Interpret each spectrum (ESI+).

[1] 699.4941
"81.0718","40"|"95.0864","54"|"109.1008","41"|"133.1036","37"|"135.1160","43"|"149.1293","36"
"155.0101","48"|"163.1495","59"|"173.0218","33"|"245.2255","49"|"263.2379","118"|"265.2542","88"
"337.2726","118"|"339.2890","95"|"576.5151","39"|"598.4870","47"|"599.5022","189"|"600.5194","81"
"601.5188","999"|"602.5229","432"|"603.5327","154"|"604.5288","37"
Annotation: Lipid PA 36:3 (C39H71O8P, [M+H]+); chains and positions are not fixed. Estimated probability 0.96. tR 10.5 min.
Peak formulas, by exact mass: m/z 603.5327 C39H71O4+ (loss of HO4P); m/z 601.5188 C39H69O4+ (loss of H3PO4); m/z 599.5022 C39H67O4+ (loss of H5O4P); m/z 339.2890 C21H39O3+; m/z 337.2726 C21H37O3+; m/z 263.2379 C18H31O+; m/z 245.2255 C18H29+; m/z 155.0101 C3H8O5P+; m/z 135.1160 C10H15+; m/z 109.1008 C8H13+; m/z 95.0864 C7H11+

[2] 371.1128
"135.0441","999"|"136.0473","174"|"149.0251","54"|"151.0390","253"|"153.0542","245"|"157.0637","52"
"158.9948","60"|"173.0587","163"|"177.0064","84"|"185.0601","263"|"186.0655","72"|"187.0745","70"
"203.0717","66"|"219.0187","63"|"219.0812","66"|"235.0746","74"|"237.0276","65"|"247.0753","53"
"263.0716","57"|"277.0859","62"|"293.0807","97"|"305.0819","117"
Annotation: Ion C20H19O7+, likely [M+H]+ of C20H18O7; structure open. Estimated probability 0.95. tR 4.5 min.
Peak formulas, by exact mass: m/z 305.0819 C19H13O4+ (loss of CH6O3); m/z 293.0807 C18H13O4+ (loss of C2H6O3); m/z 277.0859 C18H13O3+ (loss of C2H6O4); m/z 247.0753 C17H11O2+; m/z 235.0746 C16H11O2+; m/z 219.0812 C16H11O+; m/z 187.0745 C12H11O2+; m/z 185.0601 C12H9O2+; m/z 153.0542 C8H9O3+; m/z 151.0390 C8H7O3+; m/z 135.0441 C8H7O2+
Structure candidates for C20H18O7 [M+H]+, most likely first: sesamolin, c1cc2c(cc1OC1OCC3C(c4ccc5c(c4)OCO5)OCC13)OCO2 (30%); Episesaminol, Oc1cc2c(cc1C1OCC3C(c4ccc5c(c4)OCO5)OCC13)OCO2 (18%); Oc1cc(C2OCC3C(c4ccc5c(c4)OCO5)OCC23)cc2c1OCO2 (6%); 4-Hydroxysesamin, OC1OC(c2ccc3c(c2)OCO3)C2COC(c3ccc4c(c3)OCO4)C12 (5%); none of these (41%)

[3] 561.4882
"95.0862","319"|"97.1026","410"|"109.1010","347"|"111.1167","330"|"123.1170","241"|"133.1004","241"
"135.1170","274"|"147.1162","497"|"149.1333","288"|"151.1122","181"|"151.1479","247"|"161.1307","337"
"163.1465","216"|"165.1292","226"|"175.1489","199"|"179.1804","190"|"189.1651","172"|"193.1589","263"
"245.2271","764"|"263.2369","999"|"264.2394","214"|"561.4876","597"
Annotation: Ion formula C36H65O4+; adduct and structure open. Likely class: Fatty Acyls. Estimated probability 1.00. tR 8.6 min.
Peak formulas, by exact mass: m/z 561.4876 C36H65O4+ (precursor); m/z 263.2369 C18H31O+; m/z 245.2271 C18H29+; m/z 193.1589 C13H21O+; m/z 179.1804 C13H23+; m/z 175.1489 C13H19+; m/z 151.1479 C11H19+; m/z 151.1122 C10H15O+; m/z 149.1333 C11H17+; m/z 147.1162 C11H15+; m/z 135.1170 C10H15+; m/z 133.1004 C10H13+; m/z 123.1170 C9H15+; m/z 111.1167 C8H15+; m/z 109.1010 C8H13+; m/z 95.0862 C7H11+

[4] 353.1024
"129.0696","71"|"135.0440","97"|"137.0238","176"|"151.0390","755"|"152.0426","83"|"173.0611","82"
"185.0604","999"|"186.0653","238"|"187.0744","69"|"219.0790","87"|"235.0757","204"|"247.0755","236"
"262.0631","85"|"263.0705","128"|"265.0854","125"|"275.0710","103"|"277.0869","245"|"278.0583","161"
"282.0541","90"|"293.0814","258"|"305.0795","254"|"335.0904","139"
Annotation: Ion formula C20H17O6+; adduct and structure open. Estimated probability 1.00. tR 6.5 min.
Peak formulas, by exact mass: m/z 335.0904 C20H15O5+ (loss of H2O); m/z 293.0814 C18H13O4+ (loss of C2H4O2); m/z 278.0583 C17H10O4+•; m/z 277.0869 C18H13O3+ (loss of C2H4O3); m/z 275.0710 C18H11O3+ (loss of C2H6O3); m/z 265.0854 C17H13O3+ (loss of C3H4O3); m/z 263.0705 C17H11O3+ (loss of C3H6O3); m/z 247.0755 C17H11O2+; m/z 235.0757 C16H11O2+; m/z 185.0604 C12H9O2+; m/z 151.0390 C8H7O3+; m/z 137.0238 C7H5O3+; m/z 135.0440 C8H7O2+; m/z 129.0696 C10H9+

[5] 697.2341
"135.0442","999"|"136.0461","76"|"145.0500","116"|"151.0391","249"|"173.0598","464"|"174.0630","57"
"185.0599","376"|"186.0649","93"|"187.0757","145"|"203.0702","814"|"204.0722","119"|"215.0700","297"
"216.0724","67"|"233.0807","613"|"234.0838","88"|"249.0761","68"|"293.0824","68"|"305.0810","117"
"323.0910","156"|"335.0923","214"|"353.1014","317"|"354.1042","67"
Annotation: Ion formula C32H41O17+; adduct and structure open. Estimated probability 0.98. tR 4.5 min.
Peak formulas, by exact mass: m/z 353.1014 C20H17O6+; m/z 335.0923 C20H15O5+; m/z 323.0910 C19H15O5+; m/z 305.0810 C19H13O4+; m/z 249.0761 C13H13O5+; m/z 233.0807 C13H13O4+; m/z 215.0700 C13H11O3+; m/z 203.0702 C12H11O3+; m/z 187.0757 C12H11O2+; m/z 185.0599 C12H9O2+; m/z 173.0598 C11H9O2+; m/z 151.0391 C8H7O3+; m/z 145.0500 C6H9O4+; m/z 135.0442 C8H7O2+

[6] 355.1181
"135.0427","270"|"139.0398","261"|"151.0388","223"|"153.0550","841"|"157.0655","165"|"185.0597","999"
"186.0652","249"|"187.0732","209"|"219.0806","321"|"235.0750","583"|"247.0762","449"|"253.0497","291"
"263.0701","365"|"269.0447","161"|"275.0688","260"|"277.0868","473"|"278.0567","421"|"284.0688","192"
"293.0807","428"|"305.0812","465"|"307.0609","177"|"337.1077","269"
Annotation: Ion formula C20H19O6+; adduct and structure open. Estimated probability 0.99. tR 4.5 min.
Peak formulas, by exact mass: m/z 337.1077 C20H17O5+ (loss of H2O); m/z 307.0609 C18H11O5+ (loss of C2H8O); m/z 305.0812 C19H13O4+ (loss of CH6O2); m/z 293.0807 C18H13O4+ (loss of C2H6O2); m/z 284.0688 C16H12O5+•; m/z 278.0567 C17H10O4+•; m/z 277.0868 C18H13O3+ (loss of C2H6O3); m/z 269.0447 C15H9O5+ (loss of C5H10O); m/z 263.0701 C17H11O3+ (loss of C3H8O3); m/z 253.0497 C15H9O4+; m/z 247.0762 C17H11O2+; m/z 235.0750 C16H11O2+; m/z 219.0806 C16H11O+; m/z 185.0597 C12H9O2+; m/z 157.0655 C11H9O+; m/z 153.0550 C8H9O3+; m/z 151.0388 C8H7O3+; m/z 139.0398 C7H7O3+

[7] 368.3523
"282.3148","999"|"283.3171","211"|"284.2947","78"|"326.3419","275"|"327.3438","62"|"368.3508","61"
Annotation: Ion formula C23H46NO2+; adduct and structure open. Estimated probability 0.99. tR 10.5 min.
Peak formulas, by exact mass: m/z 368.3508 C23H46NO2+ (precursor); m/z 326.3419 C21H44NO+ (loss of C2H2O); m/z 284.2947 C18H38NO+ (loss of C5H8O); m/z 282.3148 C19H40N+ (loss of C4H6O2)

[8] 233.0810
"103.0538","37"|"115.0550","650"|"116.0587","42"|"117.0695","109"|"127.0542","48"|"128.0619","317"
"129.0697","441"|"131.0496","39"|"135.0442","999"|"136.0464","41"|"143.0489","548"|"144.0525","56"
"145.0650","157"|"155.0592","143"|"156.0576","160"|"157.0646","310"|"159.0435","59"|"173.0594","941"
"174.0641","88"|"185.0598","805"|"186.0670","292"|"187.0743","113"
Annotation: Ion formula C13H13O4+; adduct and structure open. Likely class: Benzodioxoles. Estimated probability 1.00. Co-elutes with scan 5, which gives this ion as a fragment: possibly formed in the source. tR 4.5 min.
Peak formulas, by exact mass: m/z 186.0670 C12H10O2+•; m/z 185.0598 C12H9O2+ (loss of CH4O2); m/z 173.0594 C11H9O2+ (loss of C2H4O2); m/z 159.0435 C10H7O2+ (loss of C3H6O2); m/z 157.0646 C11H9O+ (loss of C2H4O3); m/z 156.0576 C11H8O+•; m/z 145.0650 C10H9O+ (loss of C3H4O3); m/z 143.0489 C10H7O+ (loss of C3H6O3); m/z 135.0442 C8H7O2+ (loss of C5H6O2); m/z 129.0697 C10H9+; m/z 128.0619 C10H8+•; m/z 127.0542 C10H7+; m/z 117.0695 C9H9+; m/z 115.0550 C9H7+

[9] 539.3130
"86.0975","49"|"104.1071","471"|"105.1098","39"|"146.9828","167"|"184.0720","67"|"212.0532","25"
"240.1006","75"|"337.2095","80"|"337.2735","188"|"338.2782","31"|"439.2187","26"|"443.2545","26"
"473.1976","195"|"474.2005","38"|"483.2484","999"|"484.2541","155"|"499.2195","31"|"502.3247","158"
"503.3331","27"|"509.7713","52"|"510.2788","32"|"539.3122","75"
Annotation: No annotation. tR 6.8 min.

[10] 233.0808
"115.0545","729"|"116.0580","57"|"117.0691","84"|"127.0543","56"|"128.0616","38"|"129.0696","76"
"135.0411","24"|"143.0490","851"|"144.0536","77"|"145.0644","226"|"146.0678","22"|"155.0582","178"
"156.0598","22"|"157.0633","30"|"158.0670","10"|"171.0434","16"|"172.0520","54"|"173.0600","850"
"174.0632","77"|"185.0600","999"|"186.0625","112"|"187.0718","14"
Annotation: Ion formula C13H13O4+; adduct and structure open. Estimated probability 0.99. tR 6.3 min.
Peak formulas, by exact mass: m/z 185.0600 C12H9O2+ (loss of CH4O2); m/z 173.0600 C11H9O2+ (loss of C2H4O2); m/z 145.0644 C10H9O+ (loss of C3H4O3); m/z 143.0490 C10H7O+ (loss of C3H6O3); m/z 129.0696 C10H9+; m/z 127.0543 C10H7+; m/z 117.0691 C9H9+; m/z 115.0545 C9H7+

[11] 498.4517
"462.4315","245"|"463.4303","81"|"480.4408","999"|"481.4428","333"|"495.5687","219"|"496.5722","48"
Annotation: Ion formula C30H60NO4+; adduct and structure open. Estimated probability 0.98. tR 9.6 min.
Peak formulas, by exact mass: m/z 480.4408 C30H58NO3+ (loss of H2O); m/z 462.4315 C30H56NO2+ (loss of 2 H2O)

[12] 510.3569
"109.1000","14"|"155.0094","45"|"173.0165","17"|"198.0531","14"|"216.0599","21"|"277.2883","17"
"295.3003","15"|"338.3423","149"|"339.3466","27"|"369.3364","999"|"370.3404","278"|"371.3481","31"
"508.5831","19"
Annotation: Level 3: LPE 20:0 | C25H52NO7P | [M+H]+. Branching and the place of the chain on the backbone are not determined. tR 8.2 min.
Peak formulas, by exact mass: m/z 369.3364 C23H45O3+; m/z 338.3423 C22H44NO+

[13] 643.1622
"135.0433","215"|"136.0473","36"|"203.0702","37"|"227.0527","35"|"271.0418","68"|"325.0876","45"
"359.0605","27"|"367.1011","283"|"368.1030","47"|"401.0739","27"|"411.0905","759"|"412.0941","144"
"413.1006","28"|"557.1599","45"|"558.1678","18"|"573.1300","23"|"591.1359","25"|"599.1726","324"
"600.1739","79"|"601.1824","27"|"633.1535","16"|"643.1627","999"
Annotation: Ion C29H32NaO15+, likely [M+Na]+ of C29H32O15; structure open. Estimated probability 0.94. tR 5.0 min.
Peak formulas, by exact mass: m/z 643.1627 C29H32NaO15+ (precursor); m/z 599.1726 C28H32NaO13+ (loss of CO2); m/z 411.0905 C16H20NaO11+; m/z 271.0418 C9H12NaO8+; m/z 227.0527 C8H12NaO6+; m/z 203.0702 C12H11O3+; m/z 135.0433 C8H7O2+
Structure candidates for C29H32O15 [M+Na]+, most likely first: COc1cc(OC2OCC3C(c4ccc5c(c4)OCO5)OCC23)ccc1OC1OC(COC(=O)CC(=O)O)C(O)C(O)C1O (in silico) (15%); none of these (85%)

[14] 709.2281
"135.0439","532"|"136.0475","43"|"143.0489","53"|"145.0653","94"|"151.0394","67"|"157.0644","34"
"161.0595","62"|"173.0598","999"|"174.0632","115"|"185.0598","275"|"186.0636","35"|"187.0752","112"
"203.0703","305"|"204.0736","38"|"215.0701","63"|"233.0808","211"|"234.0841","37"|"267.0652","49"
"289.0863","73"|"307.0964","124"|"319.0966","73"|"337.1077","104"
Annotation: Ion formula C40H37O12+; adduct and structure open. Estimated probability 1.00. tR 6.3 min.
Peak formulas, by exact mass: m/z 337.1077 C20H17O5+; m/z 319.0966 C20H15O4+; m/z 307.0964 C19H15O4+; m/z 289.0863 C19H13O3+; m/z 267.0652 C16H11O4+; m/z 233.0808 C13H13O4+; m/z 215.0701 C13H11O3+; m/z 203.0703 C12H11O3+; m/z 187.0752 C12H11O2+; m/z 185.0598 C12H9O2+; m/z 173.0598 C11H9O2+; m/z 161.0595 C10H9O2+; m/z 151.0394 C8H7O3+; m/z 145.0653 C10H9O+; m/z 143.0489 C10H7O+; m/z 135.0439 C8H7O2+
Structure candidates for C20H18O6 [2M+H]+, most likely first: Sesamin, c1cc2c(cc1C1OCC3C(c4ccc5c(c4)OCO5)OCC13)OCO2 (30%); none of these (70%)

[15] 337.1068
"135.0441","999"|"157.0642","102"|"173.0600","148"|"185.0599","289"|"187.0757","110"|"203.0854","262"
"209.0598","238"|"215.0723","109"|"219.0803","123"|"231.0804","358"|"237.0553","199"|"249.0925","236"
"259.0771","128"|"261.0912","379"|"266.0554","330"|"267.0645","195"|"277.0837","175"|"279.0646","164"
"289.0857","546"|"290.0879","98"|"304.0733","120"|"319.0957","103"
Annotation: Putatively Sesamin (C20H18O6, [M+H-H2O]+): c1cc2c(cc1C1OCC3C(c4ccc5c(c4)OCO5)OCC13)OCO2 No standard was run, so an isomer is possible. tR 6.3 min.
Peak formulas, by exact mass: m/z 319.0957 C20H15O4+ (loss of H2O); m/z 304.0733 C19H12O4+•; m/z 289.0857 C19H13O3+ (loss of CH4O2); m/z 279.0646 C17H11O4+ (loss of C3H6O); m/z 267.0645 C16H11O4+ (loss of C4H6O); m/z 261.0912 C18H13O2+ (loss of C2H4O3); m/z 237.0553 C15H9O3+; m/z 231.0804 C17H11O+; m/z 219.0803 C16H11O+; m/z 209.0598 C14H9O2+; m/z 203.0854 C16H11+; m/z 187.0757 C12H11O2+; m/z 185.0599 C12H9O2+; m/z 173.0600 C11H9O2+; m/z 157.0642 C11H9O+; m/z 135.0441 C8H7O2+

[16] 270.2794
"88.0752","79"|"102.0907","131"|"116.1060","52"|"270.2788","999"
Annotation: Ion C17H36NO+, likely [M+H]+ of C17H35NO; structure open. Estimated probability 1.00. tR 8.7 min.
Peak formulas, by exact mass: m/z 270.2788 C17H36NO+ (precursor); m/z 116.1060 C6H14NO+; m/z 102.0907 C5H12NO+; m/z 88.0752 C4H10NO+

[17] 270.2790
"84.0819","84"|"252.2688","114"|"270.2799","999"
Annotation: Ion C17H36NO+, likely [M+H]+ of C17H35NO; structure open. Estimated probability 0.93. tR 9.5 min.
Peak formulas, by exact mass: m/z 270.2799 C17H36NO+ (precursor); m/z 252.2688 C17H34N+ (loss of H2O)

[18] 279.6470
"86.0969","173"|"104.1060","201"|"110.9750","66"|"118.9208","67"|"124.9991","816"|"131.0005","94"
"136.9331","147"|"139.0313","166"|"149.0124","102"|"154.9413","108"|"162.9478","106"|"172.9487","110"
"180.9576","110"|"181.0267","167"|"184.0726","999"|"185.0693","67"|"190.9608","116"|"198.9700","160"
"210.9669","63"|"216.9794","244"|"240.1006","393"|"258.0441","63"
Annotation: No annotation. tR 6.7 min.

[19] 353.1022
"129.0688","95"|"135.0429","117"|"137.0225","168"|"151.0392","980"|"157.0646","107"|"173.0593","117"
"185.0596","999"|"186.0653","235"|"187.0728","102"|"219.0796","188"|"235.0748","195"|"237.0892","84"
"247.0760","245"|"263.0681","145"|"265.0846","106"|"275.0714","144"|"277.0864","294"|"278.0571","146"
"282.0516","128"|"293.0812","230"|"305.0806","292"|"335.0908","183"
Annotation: Ion formula C20H17O6+; adduct and structure open. Estimated probability 1.00. tR 4.2 min.
Peak formulas, by exact mass: m/z 335.0908 C20H15O5+ (loss of H2O); m/z 305.0806 C19H13O4+ (loss of CH4O2); m/z 293.0812 C18H13O4+ (loss of C2H4O2); m/z 282.0516 C16H10O5+•; m/z 278.0571 C17H10O4+•; m/z 277.0864 C18H13O3+ (loss of C2H4O3); m/z 275.0714 C18H11O3+ (loss of C2H6O3); m/z 247.0760 C17H11O2+; m/z 235.0748 C16H11O2+; m/z 219.0796 C16H11O+; m/z 185.0596 C12H9O2+; m/z 173.0593 C11H9O2+; m/z 157.0646 C11H9O+; m/z 151.0392 C8H7O3+; m/z 137.0225 C7H5O3+

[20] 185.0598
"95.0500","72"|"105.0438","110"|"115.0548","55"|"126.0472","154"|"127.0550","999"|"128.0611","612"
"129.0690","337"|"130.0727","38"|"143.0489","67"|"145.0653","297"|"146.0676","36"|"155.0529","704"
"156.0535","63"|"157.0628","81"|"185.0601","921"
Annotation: Ion formula C12H9O2+; adduct and structure open. May be an in-source fragment. Estimated probability 0.97. tR 4.5 min.
Peak formulas, by exact mass: m/z 185.0601 C12H9O2+ (precursor); m/z 143.0489 C10H7O+ (loss of C2H2O); m/z 129.0690 C10H9+ (loss of C2O2); m/z 127.0550 C10H7+ (loss of C2H2O2); m/z 126.0472 C10H6+•; m/z 115.0548 C9H7+ (loss of C3H2O2)

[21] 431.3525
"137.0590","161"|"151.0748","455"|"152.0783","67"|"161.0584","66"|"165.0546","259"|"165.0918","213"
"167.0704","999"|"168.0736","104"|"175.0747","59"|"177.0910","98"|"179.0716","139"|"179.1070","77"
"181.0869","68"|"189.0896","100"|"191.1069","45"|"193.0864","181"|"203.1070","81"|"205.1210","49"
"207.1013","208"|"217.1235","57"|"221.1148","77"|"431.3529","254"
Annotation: Best ion formula, uncertain: C28H47O3+. Estimated probability 0.72. tR 10.7 min.
Peak formulas, by exact mass: m/z 431.3529 C28H47O3+ (precursor); m/z 207.1013 C12H15O3+; m/z 203.1070 C13H15O2+; m/z 193.0864 C11H13O3+; m/z 191.1069 C12H15O2+; m/z 181.0869 C10H13O3+; m/z 179.1070 C11H15O2+; m/z 177.0910 C11H13O2+; m/z 175.0747 C11H11O2+; m/z 167.0704 C9H11O3+; m/z 165.0918 C10H13O2+; m/z 165.0546 C9H9O3+; m/z 151.0748 C9H11O2+; m/z 137.0590 C8H9O2+

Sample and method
Source given for the study: food metagenome
Acquired on: maXis
Sample: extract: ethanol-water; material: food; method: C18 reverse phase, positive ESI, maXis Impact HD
Project: GFOP - Food - Plate1-26;28
Repository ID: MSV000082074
